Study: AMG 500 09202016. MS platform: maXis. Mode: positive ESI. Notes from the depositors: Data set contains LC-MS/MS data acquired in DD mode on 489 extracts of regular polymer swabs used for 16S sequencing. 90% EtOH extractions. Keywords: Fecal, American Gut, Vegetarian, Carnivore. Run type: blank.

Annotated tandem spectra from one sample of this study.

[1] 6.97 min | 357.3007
89.0634[7]
101.0612[41]
111.0439[24] (C6H7O2+)
129.0539[100] (C6H9O3+)
146.0874[6]
147.0670[81]
148.0627[9]
148.1146[6]
166.9813[8]
170.1161[5]
231.0765[6]
329.1960[5]
355.2450[6]
355.2904[9]
Result: Likely formula C21H40O4 ([M+H]+, ion C21H41O4+). Class: Fatty Acyls.

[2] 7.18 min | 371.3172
83.0488[8]
101.0597[30] (C5H9O2+)
111.0434[25] (C6H7O2+)
113.1313[3]
129.0546[100] (C6H9O3+)
130.0590[3]
147.0647[65] (C6H11O4+)
148.0733[5]
369.3855[3]
Result: [M+H]+ of C22H42O4. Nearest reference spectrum Di(2-ethylhexyl) adipate, CCCCC(CC)COC(=O)CCCCC(=O)OCC(CC)CCCC; the fit is partial, so an isomer is as likely. Compound class: Lipids and lipid-like molecules > Fatty Acyls.

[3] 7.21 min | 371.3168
83.0492[7]
101.0595[31] (C5H9O2+)
111.0442[25] (C6H7O2+)
113.1326[4]
129.0549[100] (C6H9O3+)
130.0585[6]
147.0656[61] (C6H11O4+)
148.0695[3]
241.1796[3] (C14H25O3+ (*C(=O)CCCCC(=O)OCC(CC)CCCC))
Result: Neutral formula C22H42O4 ([M+H]+); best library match Di(2-ethylhexyl) adipate, SMILES CCCCC(CC)COC(=O)CCCCC(=O)OCC(CC)CCCC. Belongs to Lipids and lipid-like molecules / Fatty Acyls.

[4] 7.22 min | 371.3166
83.0489[7]
101.0596[34] (C5H9O2+)
111.0441[27] (C6H7O2+)
113.1324[5]
129.0548[100] (C6H9O3+)
130.0577[7]
147.0656[65] (C6H11O4+)
148.0690[3]
241.1810[4] (C14H25O3+)
259.1912[2] (C14H27O4+)
Result: Formula C22H42O4, ion [M+H]+. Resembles Di(2-ethylhexyl) adipate (CCCCC(CC)COC(=O)CCCCC(=O)OCC(CC)CCCC) but not peak for peak; possibly an isomer. Class: Lipids and lipid-like molecules / Fatty Acyls.

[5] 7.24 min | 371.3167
83.0492[6]
101.0597[36] (C5H9O2+)
111.0441[31] (C6H7O2+)
113.1325[5]
129.0550[100] (C6H9O3+)
130.0582[8]
147.0656[69] (C6H11O4+)
148.0689[4]
241.1801[4] (C14H25O3+)
259.1917[2] (C14H27O4+)
Result: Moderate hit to Di(2-ethylhexyl) adipate, CCCCC(CC)COC(=O)CCCCC(=O)OCC(CC)CCCC; C22H42O4 as [M+H]+. The formula is firmer than the structure. Class: Lipids and lipid-like molecules / Fatty Acyls.

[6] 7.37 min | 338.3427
81.0698[7] (C6H9+)
83.0850[16] (C6H11+)
95.0854[8] (C7H11+)
97.1008[15] (C7H13+)
100.0759[6] (C5H10NO+)
109.1003[7] (C8H13+)
111.1168[6] (C8H15+)
114.0916[8] (C6H12NO+)
128.1071[6] (C7H14NO+)
135.1168[7] (C10H15+)
303.3043[17] (C22H39+ (loss of H2O + NH3))
321.3152[27] (C22H41O+ (loss of NH3))
322.3203[6]
338.3422[100] (C22H44NO+ precursor)
Result: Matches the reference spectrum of FA 22:1 amide: C22H43NO, ion [M+H]+. The chain is known only by its carbons and double bonds. Belongs to fatty acid amide.

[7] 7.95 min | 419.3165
85.1017[14] (C6H13+)
114.1303[4]
121.0275[5] (C7H5O2+)
123.1189[4]
127.1473[10] (C9H19+)
133.0861[4]
147.1089[4]
149.0232[100] (C8H5O3+)
150.0269[8]
167.0345[9] (C8H7O4+)
167.0592[5]
249.0758[6]
283.2684[9]
417.4191[7]
Result: Likely formula C26H42O4 ([M+H]+, ion C26H43O4+). Class: Benzene and substituted derivatives.
Possible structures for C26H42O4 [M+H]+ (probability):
Diisononyl phthalate, CC(C)CCCCCCOC(=O)c1ccccc1C(=O)OCCCCCCC(C)C: 10%
Octyl decyl phthalate, CCCCCCCCCCOC(=O)c1ccccc1C(=O)OCCCCCCCC: 4%
bis(2-ethylheptyl) benzene-1,2-dicarboxylate, CCCCCC(CC)COC(=O)c1ccccc1C(=O)OCC(CC)CCCCC: 4%
something else: 82%

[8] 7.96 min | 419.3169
81.0695[9] (C6H9+)
85.0991[14]
121.0285[8] (C7H5O2+)
127.1494[15]
149.0235[100] (C8H5O3+)
150.0290[8]
167.0546[6]
185.1524[12] (C11H21O2+)
249.0811[13]
283.2657[32]
284.2619[9]
417.2466[6]
417.3108[6]
417.4291[19]
Result: Composition C26H43O4+; not identified further. Class: Benzene and substituted derivatives.
Possible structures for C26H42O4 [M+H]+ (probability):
Diisononyl phthalate, CC(C)CCCCCCOC(=O)c1ccccc1C(=O)OCCCCCCC(C)C: 22%
Octyl decyl phthalate, CCCCCCCCCCOC(=O)c1ccccc1C(=O)OCCCCCCCC: 4%
something else: 74%

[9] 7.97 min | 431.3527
81.0704[8] (C6H9+)
85.1013[25] (C6H13+)
99.1159[9] (C7H15+)
137.0601[10] (C8H9O2+)
149.0238[31] (C8H5O3+)
151.0773[16]
165.0561[7]
167.0708[64] (C9H11O3+)
168.0746[9]
193.0899[10]
207.1022[15] (C12H15O3+)
235.1344[9]
413.3438[15]
431.3545[100] (C28H47O3+ precursor)
Result: Best ion formula, uncertain: C28H47O3+.

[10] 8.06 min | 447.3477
83.0852[10] (C6H11+)
85.1010[31] (C6H13+)
86.1047[5]
99.1151[8]
141.1630[6] (C10H21+)
149.0239[100] (C8H5O3+)
150.0248[8]
167.0339[15] (C8H7O4+)
168.0405[5]
197.0123[5]
309.2795[4] (C20H37O2+)
310.2862[6]
445.3204[6]
445.3478[5]
Result: Likely formula C28H46O4 ([M+H]+, ion C28H47O4+). Class: Benzene and substituted derivatives.

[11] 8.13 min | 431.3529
85.1019[9] (C6H13+)
137.0603[9] (C8H9O2+)
151.0766[16]
165.0547[6] (C9H9O3+)
165.0925[9]
167.0708[82] (C9H11O3+)
168.0751[11]
177.0926[6]
193.0872[9]
207.1024[17] (C12H15O3+)
221.1172[7] (C13H17O3+)
235.1339[7] (C14H19O3+)
413.3433[8] (C28H45O2+ (loss of H2O))
431.3533[100] (C28H47O3+ precursor)
Result: Composition C28H47O3+; not identified further.

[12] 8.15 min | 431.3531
137.0602[9] (C8H9O2+)
151.0754[16] (C9H11O2+)
165.0549[8] (C9H9O3+)
165.0930[6]
167.0707[69] (C9H11O3+)
168.0743[10]
177.0906[7] (C11H13O2+)
179.0746[6]
189.0908[6] (C12H13O2+)
193.0880[7]
207.1000[11] (C12H15O3+)
221.1202[6]
413.3444[6]
431.3526[100] (C28H47O3+ precursor)
Result: Composition C28H47O3+; not identified further.

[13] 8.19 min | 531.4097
77.0055[6] (C2H5OS+)
85.1008[9] (C6H13+)
97.1019[7] (C7H13+)
99.1165[8] (C7H15+)
105.0005[100] (C3H5O2S+)
111.1159[6] (C8H15+)
113.1324[8] (C8H17+)
123.0114[29] (C3H7O3S+)
169.1968[8]
273.1877[11] (C15H29O2S+)
291.1988[13] (C15H31O3S+)
345.2108[39] (C18H33O4S+)
346.2101[6]
531.4076[21] (C30H59O5S+ precursor)
Result: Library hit: OC(CCCCC)CCCCCCOC(=O)CCSCCC(=O)OCCCCCCCCCCCC; C30H58O5S; [M+H]+. Chain, branch and double-bond positions are not determined. (Organic acids and derivatives / Carboxylic acids and derivatives)

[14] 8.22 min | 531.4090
85.1026[8]
89.0580[5]
97.0991[7]
105.0009[100] (C3H5O2S+)
111.1165[8] (C8H15+)
113.1340[7]
123.0108[28] (C3H7O3S+)
169.1974[6]
273.1861[12]
291.1989[8] (C15H31O3S+)
345.2099[16] (C18H33O4S+)
346.2163[5]
529.3362[7]
531.4108[25] (C30H59O5S+ precursor)
Result: [M+H]+ of C30H58O5S; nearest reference CCCCCCCCCCCCOC(=O)CCSCCC(=O)OCCCCCCC(O)CCCCC, or a close isomer. The spectrum does not place double bonds or branches. Compound class: Organic acids and derivatives > Carboxylic acids and derivatives.

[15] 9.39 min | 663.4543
251.0508[13]
307.1071[11]
327.0754[40] (C18H16O4P+)
328.0833[11] (C18H17O4P+•)
383.1391[43] (C22H24O4P+)
439.2032[65] (C26H32O4P+)
440.2039[26]
495.2657[61] (C30H40O4P+)
496.2668[25]
551.3294[37] (C34H48O4P+)
552.3370[15] (C34H49O4P+•)
607.3917[98] (C38H56O4P+ (loss of C4H8))
608.3929[20]
663.4509[100] (C42H64O4P+ precursor)
Result: Tentative: Tris(2,4-di-tert-butylphenyl)phosphate (C42H63O4P, [M+H]+), CC(C)(C)c1ccc(OP(=O)(Oc2ccc(C(C)(C)C)cc2C(C)(C)C)Oc2ccc(C(C)(C)C)cc2C(C)(C)C)c(C(C)(C)C)c1, or a close isomer. Belongs to Organic acids and derivatives / Organic phosphoric acids and derivatives.

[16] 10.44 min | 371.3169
91.0586[9]
101.0597[48] (C5H9O2+)
111.0445[35] (C6H7O2+)
129.0551[100] (C6H9O3+)
147.0658[62] (C6H11O4+)
241.1793[13] (C14H25O3+)
270.8780[9]
285.8206[10]
288.8392[9]
320.3377[16]
324.8440[19]
325.8379[16]
328.3419[8]
334.8382[16]
Result: Composition C22H43O4+; not identified further.

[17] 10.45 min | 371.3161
101.0592[22] (C5H9O2+)
102.0631[11]
113.1309[10]
129.0551[100] (C6H9O3+)
130.0584[13]
147.0643[57] (C6H11O4+)
159.9703[14]
241.1847[13]
287.8306[12]
296.8458[11]
297.8499[17]
324.8509[15]
325.8389[11]
334.8405[13]
Result: Composition C22H43O4+; not identified further.

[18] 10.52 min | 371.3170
83.0471[11]
101.0593[32] (C5H9O2+)
111.0442[16] (C6H7O2+)
129.0545[100] (C6H9O3+)
147.0660[58] (C6H11O4+)
148.0712[9]
215.9025[10]
271.8378[11]
297.8482[13]
329.8268[10]
334.8437[18]
335.3363[11]
347.1814[8]
354.8236[11]
Result: Composition C22H43O4+; not identified further.

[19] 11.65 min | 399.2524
83.0862[11] (C6H11+)
98.9842[5] (H4O4P+)
101.0966[48] (C6H13O+ (*CCOCCCC))
125.0021[3]
199.0734[100] (C6H16O5P+)
200.0755[4]
243.0983[6] (C8H20O6P+)
299.1628[68] (C12H28O6P+ (*OP(=O)(OCCOCCCC)OCCOCCCC))
300.1672[8]
399.2539[18] (C18H40O7P+ precursor)
Result: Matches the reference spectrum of Tri(butoxyethyl)phosphate. Formula C18H39O7P, ion [M+H]+, structure CCCCOCCOP(=O)(OCCOCCCC)OCCOCCCC. (Organic acids and derivatives > Organic phosphoric acids and derivatives)

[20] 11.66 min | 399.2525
83.0871[10]
98.9846[11] (H4O4P+)
101.0959[46] (C6H13O+)
125.0003[7] (C2H6O4P+)
143.0098[7] (C2H8O5P+)
199.0742[100]
200.0869[5]
243.1001[6] (C8H20O6P+)
296.2963[4]
299.1627[63] (C12H28O6P+)
300.1661[6]
397.2463[3]
397.3217[2]
399.2531[21] (C18H40O7P+ precursor)
Result: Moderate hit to Tri(butoxyethyl)phosphate, CCCCOCCOP(=O)(OCCOCCCC)OCCOCCCC; C18H39O7P as [M+H]+. The formula is firmer than the structure. Class: Organic acids and derivatives > Organic phosphoric acids and derivatives.

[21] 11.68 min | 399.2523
83.0855[4] (C6H11+)
95.0841[3]
98.9840[4] (H4O4P+)
101.0951[28] (C6H13O+)
124.9999[4] (C2H6O4P+)
143.0137[14]
144.0234[3]
199.0744[100]
200.0798[5]
243.0994[3] (C8H20O6P+)
296.2896[3]
299.1634[50] (C12H28O6P+)
300.1715[4]
399.2498[18] (C18H40O7P+ precursor)
Result: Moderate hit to Tri(butoxyethyl)phosphate, CCCCOCCOP(=O)(OCCOCCCC)OCCOCCCC; C18H39O7P as [M+H]+. The formula is firmer than the structure. Class: Organic acids and derivatives / Organic phosphoric acids and derivatives.

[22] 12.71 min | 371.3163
83.0509[8]
101.0605[24] (C5H9O2+)
111.0455[12]
129.0547[100] (C6H9O3+)
147.0655[51] (C6H11O4+)
226.8960[7]
291.8234[5]
305.3604[5]
325.3804[5]
332.0545[6]
336.3550[5]
337.1331[11]
338.1387[5]
338.6744[5]
Result: Composition C22H43O4+; not identified further.
